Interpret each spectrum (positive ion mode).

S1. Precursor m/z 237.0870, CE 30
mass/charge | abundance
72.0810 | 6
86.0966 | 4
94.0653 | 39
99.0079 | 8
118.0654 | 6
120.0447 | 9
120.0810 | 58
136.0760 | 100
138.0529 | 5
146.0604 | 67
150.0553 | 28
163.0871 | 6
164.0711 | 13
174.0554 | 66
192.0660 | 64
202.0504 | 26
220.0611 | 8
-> [M+H]+ of Formylkynurenine (C11H12N2O4); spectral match. NC(CC(=O)c1ccccc1NC=O)C(=O)O. Class: Organic oxygen compounds > Organooxygen compounds.
Peak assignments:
  94.0653 C6H8N+
  99.0079 C4H3O3+
  118.0654 C8H8N+
  120.0447 C7H6NO+ (*c1ccccc1NC=O)
  136.0760 C8H10NO+
  146.0604 C9H8NO+
  150.0553 C8H8NO2+ (*C(=O)c1ccccc1NC=O)
  163.0871 C9H11N2O+
  164.0711 C9H10NO2+ (*CC(=O)c1ccccc1NC=O)
  174.0554 C10H8NO2+
  192.0660 C10H10NO3+
  202.0504 C11H8NO3+
  220.0611 C11H10NO4+

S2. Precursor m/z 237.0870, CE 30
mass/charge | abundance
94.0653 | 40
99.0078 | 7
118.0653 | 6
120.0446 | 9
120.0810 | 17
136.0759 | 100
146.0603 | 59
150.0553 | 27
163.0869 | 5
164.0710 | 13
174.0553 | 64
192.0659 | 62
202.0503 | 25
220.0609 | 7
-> Neutral formula C11H12N2O4 ([M+H]+); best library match Formylkynurenine, SMILES NC(CC(=O)c1ccccc1NC=O)C(=O)O.
Peak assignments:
  94.0653 C6H8N+
  99.0078 C4H3O3+
  118.0653 C8H8N+
  120.0446 C7H6NO+ (*c1ccccc1NC=O)
  136.0759 C8H10NO+
  146.0603 C9H8NO+
  150.0553 C8H8NO2+ (*C(=O)c1ccccc1NC=O)
  163.0869 C9H11N2O+
  164.0710 C9H10NO2+ (*CC(=O)c1ccccc1NC=O)
  174.0553 C10H8NO2+
  192.0659 C10H10NO3+
  202.0503 C11H8NO3+
  220.0609 C11H10NO4+

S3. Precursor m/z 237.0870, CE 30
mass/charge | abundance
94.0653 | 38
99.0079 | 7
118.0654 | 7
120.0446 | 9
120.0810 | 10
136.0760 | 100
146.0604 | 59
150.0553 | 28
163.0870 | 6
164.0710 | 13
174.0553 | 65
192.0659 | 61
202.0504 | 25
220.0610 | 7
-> Neutral formula C11H12N2O4 ([M+H]+); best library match Formylkynurenine, SMILES NC(CC(=O)c1ccccc1NC=O)C(=O)O.
Peak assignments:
  94.0653 C6H8N+
  99.0079 C4H3O3+
  118.0654 C8H8N+
  120.0446 C7H6NO+ (*c1ccccc1NC=O)
  136.0760 C8H10NO+
  146.0604 C9H8NO+
  150.0553 C8H8NO2+ (*C(=O)c1ccccc1NC=O)
  163.0870 C9H11N2O+
  164.0710 C9H10NO2+ (*CC(=O)c1ccccc1NC=O)
  174.0553 C10H8NO2+
  192.0659 C10H10NO3+
  202.0504 C11H8NO3+
  220.0610 C11H10NO4+

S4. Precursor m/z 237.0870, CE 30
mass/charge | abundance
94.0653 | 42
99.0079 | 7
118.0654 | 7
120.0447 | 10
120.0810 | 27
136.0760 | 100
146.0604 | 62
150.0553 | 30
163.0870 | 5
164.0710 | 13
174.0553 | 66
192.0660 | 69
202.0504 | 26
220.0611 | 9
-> C11H12N2O4, seen as [M+H]+. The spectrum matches Formylkynurenine, NC(CC(=O)c1ccccc1NC=O)C(=O)O (MSI level 2). Compound class: Organooxygen compounds.
Peak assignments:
  94.0653 C6H8N+
  99.0079 C4H3O3+
  118.0654 C8H8N+
  120.0447 C7H6NO+ (*c1ccccc1NC=O)
  136.0760 C8H10NO+
  146.0604 C9H8NO+
  150.0553 C8H8NO2+ (*C(=O)c1ccccc1NC=O)
  163.0870 C9H11N2O+
  164.0710 C9H10NO2+ (*CC(=O)c1ccccc1NC=O)
  174.0553 C10H8NO2+
  192.0660 C10H10NO3+
  202.0504 C11H8NO3+
  220.0611 C11H10NO4+

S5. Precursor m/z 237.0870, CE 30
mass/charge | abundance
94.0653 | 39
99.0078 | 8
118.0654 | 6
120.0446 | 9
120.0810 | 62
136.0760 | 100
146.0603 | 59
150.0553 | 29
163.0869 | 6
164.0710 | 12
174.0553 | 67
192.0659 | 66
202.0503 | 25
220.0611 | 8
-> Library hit: Formylkynurenine; C11H12N2O4; [M+H]+; NC(CC(=O)c1ccccc1NC=O)C(=O)O.
Peak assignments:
  94.0653 C6H8N+
  99.0078 C4H3O3+
  118.0654 C8H8N+
  120.0446 C7H6NO+ (*c1ccccc1NC=O)
  136.0760 C8H10NO+
  146.0603 C9H8NO+
  150.0553 C8H8NO2+ (*C(=O)c1ccccc1NC=O)
  163.0869 C9H11N2O+
  164.0710 C9H10NO2+ (*CC(=O)c1ccccc1NC=O)
  174.0553 C10H8NO2+
  192.0659 C10H10NO3+
  202.0503 C11H8NO3+
  220.0611 C11H10NO4+

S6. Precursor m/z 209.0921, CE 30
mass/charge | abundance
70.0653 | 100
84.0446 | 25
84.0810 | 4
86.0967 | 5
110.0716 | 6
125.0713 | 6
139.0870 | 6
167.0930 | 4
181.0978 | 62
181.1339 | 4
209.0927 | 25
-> Composition C10H13N2O3+; not identified further. Class: Carboxylic acids and derivatives.
Peak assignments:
  70.0653 C4H8N+
  84.0446 C4H6NO+
  84.0810 C5H10N+
  125.0713 C6H9N2O+
  139.0870 C7H11N2O+
  181.0978 C9H13N2O2+
  209.0927 precursor
Chance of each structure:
  1,7-diazatricyclo[7.3.0.03,7]dodecane-2,6,8-trione, O=C1C2CCC(=O)N2C(=O)C2CCCN12 as [M+H]+: 0.21
  Cyclo(Pro-Glu), O=C(O)CCC1NC(=O)C2CCCN2C1=O as [M+H-H2O]+: 0.10
  PyroGlu-Pro, O=C1CCC(C(=O)N2CCCC2C(=O)O)N1 as [M+H-H2O]+: 0.06
  none of these: 0.63

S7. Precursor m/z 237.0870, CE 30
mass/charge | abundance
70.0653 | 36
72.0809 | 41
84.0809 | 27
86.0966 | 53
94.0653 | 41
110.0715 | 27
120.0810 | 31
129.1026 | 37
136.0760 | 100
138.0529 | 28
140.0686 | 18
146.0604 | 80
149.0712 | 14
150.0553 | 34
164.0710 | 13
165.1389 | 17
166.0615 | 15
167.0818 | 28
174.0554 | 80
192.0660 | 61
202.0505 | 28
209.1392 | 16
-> Level 3: C11H12N2O4 | [M+H]+ | Formylkynurenine or isomer | NC(CC(=O)c1ccccc1NC=O)C(=O)O.
Peak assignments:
  70.0653 C4H8N+
  84.0809 C5H10N+
  94.0653 C6H8N+
  136.0760 C8H10NO+
  146.0604 C9H8NO+
  150.0553 C8H8NO2+
  164.0710 C9H10NO2+
  174.0554 C10H8NO2+
  192.0660 C10H10NO3+
  202.0505 C11H8NO3+

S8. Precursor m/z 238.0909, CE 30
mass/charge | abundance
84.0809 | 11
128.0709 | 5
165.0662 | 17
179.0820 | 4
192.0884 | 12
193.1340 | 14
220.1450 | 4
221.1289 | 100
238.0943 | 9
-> No annotation.

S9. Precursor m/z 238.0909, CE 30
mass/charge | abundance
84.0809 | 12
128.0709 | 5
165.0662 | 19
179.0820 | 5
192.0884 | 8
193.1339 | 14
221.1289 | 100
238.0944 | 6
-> Not annotated.

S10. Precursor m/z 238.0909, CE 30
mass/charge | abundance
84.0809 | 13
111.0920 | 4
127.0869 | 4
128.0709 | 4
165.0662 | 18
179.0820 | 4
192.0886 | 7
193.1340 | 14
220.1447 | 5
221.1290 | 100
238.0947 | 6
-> Unassigned.

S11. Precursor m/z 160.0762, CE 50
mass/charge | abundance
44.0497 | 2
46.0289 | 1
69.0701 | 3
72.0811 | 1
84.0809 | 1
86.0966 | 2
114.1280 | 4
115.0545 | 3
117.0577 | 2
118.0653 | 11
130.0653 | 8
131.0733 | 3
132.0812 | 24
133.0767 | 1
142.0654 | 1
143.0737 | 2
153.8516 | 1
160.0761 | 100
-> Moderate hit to Indole-3-acetaldehyde, O=CCc1c[nH]c2ccccc12; C10H9NO as [M+H]+. The formula is firmer than the structure.
Peak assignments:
  115.0545 C9H7+
  118.0653 C8H8N+
  130.0653 C9H8N+
  131.0733 C9H9N+•
  132.0812 C9H10N+
  142.0654 C10H8N+
  160.0761 precursor

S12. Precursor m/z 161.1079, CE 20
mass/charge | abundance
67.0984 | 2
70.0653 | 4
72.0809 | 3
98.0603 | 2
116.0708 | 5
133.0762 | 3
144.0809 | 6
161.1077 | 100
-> Composition C10H13N2+; not identified further.
Peak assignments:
  70.0653 C4H8N+
  72.0809 C4H10N+
  133.0762 C8H9N2+
  144.0809 C10H10N+
  161.1077 precursor

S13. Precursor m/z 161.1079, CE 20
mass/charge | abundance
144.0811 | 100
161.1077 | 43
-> Ion C10H13N2+, likely [M+H]+ of C10H12N2; structure open. Class: Indoles and derivatives.
Peak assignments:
  144.0811 C10H10N+
  161.1077 precursor
Chance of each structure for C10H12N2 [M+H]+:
  Tryptamine, NCCc1c[nH]c2ccccc12: 0.44
  none of these: 0.56

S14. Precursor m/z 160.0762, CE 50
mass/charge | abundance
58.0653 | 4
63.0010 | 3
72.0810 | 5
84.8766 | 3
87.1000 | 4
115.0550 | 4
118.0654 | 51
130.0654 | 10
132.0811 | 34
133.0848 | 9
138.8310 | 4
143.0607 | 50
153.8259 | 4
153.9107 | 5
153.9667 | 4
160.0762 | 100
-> Ion C10H10NO+, likely [M+H]+ of C10H9NO; structure open.
Peak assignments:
  115.0550 C9H7+
  118.0654 C8H8N+
  130.0654 C9H8N+
  132.0811 C9H10N+
  160.0762 precursor
Chance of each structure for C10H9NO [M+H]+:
  Indole-3-acetaldehyde, O=CCc1c[nH]c2ccccc12: 0.44
  none of these: 0.56

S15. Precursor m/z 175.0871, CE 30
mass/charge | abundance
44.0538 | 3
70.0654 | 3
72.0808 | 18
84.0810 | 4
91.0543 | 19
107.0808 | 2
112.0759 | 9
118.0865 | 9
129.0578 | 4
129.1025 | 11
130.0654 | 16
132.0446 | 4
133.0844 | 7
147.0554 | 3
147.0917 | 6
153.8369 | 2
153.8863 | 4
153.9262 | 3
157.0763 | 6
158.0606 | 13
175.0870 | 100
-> Tentative composition C10H11N2O+.
Peak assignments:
  70.0654 C4H8N+
  91.0543 C7H7+
  129.0578 C9H7N+•
  130.0654 C9H8N+
  132.0446 C8H6NO+
  147.0554 C8H7N2O+
  147.0917 C9H11N2+
  157.0763 C10H9N2+
  158.0606 C10H8NO+
  175.0870 precursor

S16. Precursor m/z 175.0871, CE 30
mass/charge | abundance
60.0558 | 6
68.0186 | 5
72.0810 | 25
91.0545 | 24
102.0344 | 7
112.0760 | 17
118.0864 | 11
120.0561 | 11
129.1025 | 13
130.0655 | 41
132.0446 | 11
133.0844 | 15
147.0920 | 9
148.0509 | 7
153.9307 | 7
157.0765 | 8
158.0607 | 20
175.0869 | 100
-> Tentative composition C10H11N2O+.
Peak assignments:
  91.0545 C7H7+
  102.0344 C7H4N+
  130.0655 C9H8N+
  132.0446 C8H6NO+
  147.0920 C9H11N2+
  157.0765 C10H9N2+
  158.0607 C10H8NO+
  175.0869 precursor
Chance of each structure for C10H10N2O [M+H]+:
  indole-3-acetamide, NC(=O)Cc1c[nH]c2ccccc12: 0.30
  none of these: 0.70

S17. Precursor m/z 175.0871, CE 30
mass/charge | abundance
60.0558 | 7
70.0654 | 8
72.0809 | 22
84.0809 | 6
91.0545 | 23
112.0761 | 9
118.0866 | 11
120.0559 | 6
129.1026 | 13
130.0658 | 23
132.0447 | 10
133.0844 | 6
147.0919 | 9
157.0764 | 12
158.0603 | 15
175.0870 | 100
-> Tentative composition C10H11N2O+.
Peak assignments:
  70.0654 C4H8N+
  91.0545 C7H7+
  130.0658 C9H8N+
  132.0447 C8H6NO+
  147.0919 C9H11N2+
  157.0764 C10H9N2+
  158.0603 C10H8NO+
  175.0870 precursor

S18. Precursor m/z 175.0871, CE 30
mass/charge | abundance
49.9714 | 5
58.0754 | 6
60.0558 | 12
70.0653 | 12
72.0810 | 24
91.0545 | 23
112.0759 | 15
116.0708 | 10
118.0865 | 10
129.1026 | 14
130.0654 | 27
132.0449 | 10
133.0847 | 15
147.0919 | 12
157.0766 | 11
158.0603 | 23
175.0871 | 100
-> Tentative composition C10H11N2O+.
Peak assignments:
  70.0653 C4H8N+
  91.0545 C7H7+
  130.0654 C9H8N+
  132.0449 C8H6NO+
  147.0919 C9H11N2+
  157.0766 C10H9N2+
  158.0603 C10H8NO+
  175.0871 precursor

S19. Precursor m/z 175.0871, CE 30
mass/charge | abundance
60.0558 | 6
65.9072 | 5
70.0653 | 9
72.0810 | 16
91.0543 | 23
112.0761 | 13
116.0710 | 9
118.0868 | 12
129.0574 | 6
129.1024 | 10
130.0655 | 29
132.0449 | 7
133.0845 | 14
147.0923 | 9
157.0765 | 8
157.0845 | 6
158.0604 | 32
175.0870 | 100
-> Tentative composition C10H11N2O+.
Peak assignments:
  70.0653 C4H8N+
  91.0543 C7H7+
  129.0574 C9H7N+•
  130.0655 C9H8N+
  132.0449 C8H6NO+
  147.0923 C9H11N2+
  157.0765 C10H9N2+
  158.0604 C10H8NO+
  175.0870 precursor

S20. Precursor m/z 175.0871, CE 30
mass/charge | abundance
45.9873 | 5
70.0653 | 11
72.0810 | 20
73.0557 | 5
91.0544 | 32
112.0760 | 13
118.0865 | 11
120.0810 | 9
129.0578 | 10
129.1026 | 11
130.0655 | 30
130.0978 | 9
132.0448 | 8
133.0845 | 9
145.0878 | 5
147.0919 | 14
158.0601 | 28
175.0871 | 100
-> Tentative composition C10H11N2O+.
Peak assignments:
  70.0653 C4H8N+
  91.0544 C7H7+
  120.0810 C8H10N+
  129.0578 C9H7N+•
  130.0655 C9H8N+
  132.0448 C8H6NO+
  147.0919 C9H11N2+
  158.0601 C10H8NO+
  175.0871 precursor

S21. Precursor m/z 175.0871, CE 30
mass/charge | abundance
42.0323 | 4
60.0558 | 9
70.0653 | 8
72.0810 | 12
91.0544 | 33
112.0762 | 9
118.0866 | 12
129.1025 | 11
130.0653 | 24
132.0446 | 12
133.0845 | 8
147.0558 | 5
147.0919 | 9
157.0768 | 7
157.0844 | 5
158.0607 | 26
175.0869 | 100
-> Tentative composition C10H11N2O+.
Peak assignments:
  70.0653 C4H8N+
  91.0544 C7H7+
  130.0653 C9H8N+
  132.0446 C8H6NO+
  147.0558 C8H7N2O+
  147.0919 C9H11N2+
  157.0768 C10H9N2+
  158.0607 C10H8NO+
  175.0869 precursor
Chance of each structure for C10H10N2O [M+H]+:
  indole-3-acetamide, NC(=O)Cc1c[nH]c2ccccc12: 0.29
  none of these: 0.71

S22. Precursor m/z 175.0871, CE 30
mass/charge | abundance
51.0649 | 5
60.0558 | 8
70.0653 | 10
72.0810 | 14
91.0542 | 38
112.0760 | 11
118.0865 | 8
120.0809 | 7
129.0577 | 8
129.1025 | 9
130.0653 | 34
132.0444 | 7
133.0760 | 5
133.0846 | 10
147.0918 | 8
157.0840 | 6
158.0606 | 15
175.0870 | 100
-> Tentative composition C10H11N2O+.
Peak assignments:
  70.0653 C4H8N+
  91.0542 C7H7+
  120.0809 C8H10N+
  129.0577 C9H7N+•
  130.0653 C9H8N+
  132.0444 C8H6NO+
  133.0760 C8H9N2+
  147.0918 C9H11N2+
  158.0606 C10H8NO+
  175.0870 precursor

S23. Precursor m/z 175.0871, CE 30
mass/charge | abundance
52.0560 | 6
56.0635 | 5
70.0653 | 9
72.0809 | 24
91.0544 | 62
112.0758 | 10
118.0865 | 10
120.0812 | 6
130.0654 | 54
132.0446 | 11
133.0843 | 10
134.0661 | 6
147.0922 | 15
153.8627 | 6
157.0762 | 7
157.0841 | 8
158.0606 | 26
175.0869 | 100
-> Tentative composition C10H11N2O+.
Peak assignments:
  70.0653 C4H8N+
  91.0544 C7H7+
  120.0812 C8H10N+
  130.0654 C9H8N+
  132.0446 C8H6NO+
  147.0922 C9H11N2+
  157.0762 C10H9N2+
  158.0606 C10H8NO+
  175.0869 precursor

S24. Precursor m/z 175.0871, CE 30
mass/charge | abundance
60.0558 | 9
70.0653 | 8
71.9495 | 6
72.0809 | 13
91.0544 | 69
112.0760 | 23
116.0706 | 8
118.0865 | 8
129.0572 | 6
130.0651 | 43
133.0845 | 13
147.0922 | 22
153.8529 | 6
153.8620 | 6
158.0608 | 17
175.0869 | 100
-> Tentative composition C10H11N2O+.
Peak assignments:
  70.0653 C4H8N+
  91.0544 C7H7+
  130.0651 C9H8N+
  147.0922 C9H11N2+
  158.0608 C10H8NO+
  175.0869 precursor

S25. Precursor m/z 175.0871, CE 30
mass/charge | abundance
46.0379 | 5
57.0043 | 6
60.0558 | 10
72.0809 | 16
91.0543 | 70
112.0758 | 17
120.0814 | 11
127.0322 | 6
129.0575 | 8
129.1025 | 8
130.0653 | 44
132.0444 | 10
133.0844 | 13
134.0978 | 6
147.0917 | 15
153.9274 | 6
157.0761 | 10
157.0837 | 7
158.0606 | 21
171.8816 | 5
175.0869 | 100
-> Tentative composition C10H11N2O+.
Peak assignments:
  91.0543 C7H7+
  120.0814 C8H10N+
  129.0575 C9H7N+•
  130.0653 C9H8N+
  132.0444 C8H6NO+
  147.0917 C9H11N2+
  157.0761 C10H9N2+
  158.0606 C10H8NO+
  175.0869 precursor

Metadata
Source: Bacteroides uniformis
Acquired on: Thermo Orbitrap Exploris 480
This injection: material: culture supernatant; medium: tryptic soy broth; strain: strain A4; sample source: Human gut bacteria; condition: MECFS
Dataset: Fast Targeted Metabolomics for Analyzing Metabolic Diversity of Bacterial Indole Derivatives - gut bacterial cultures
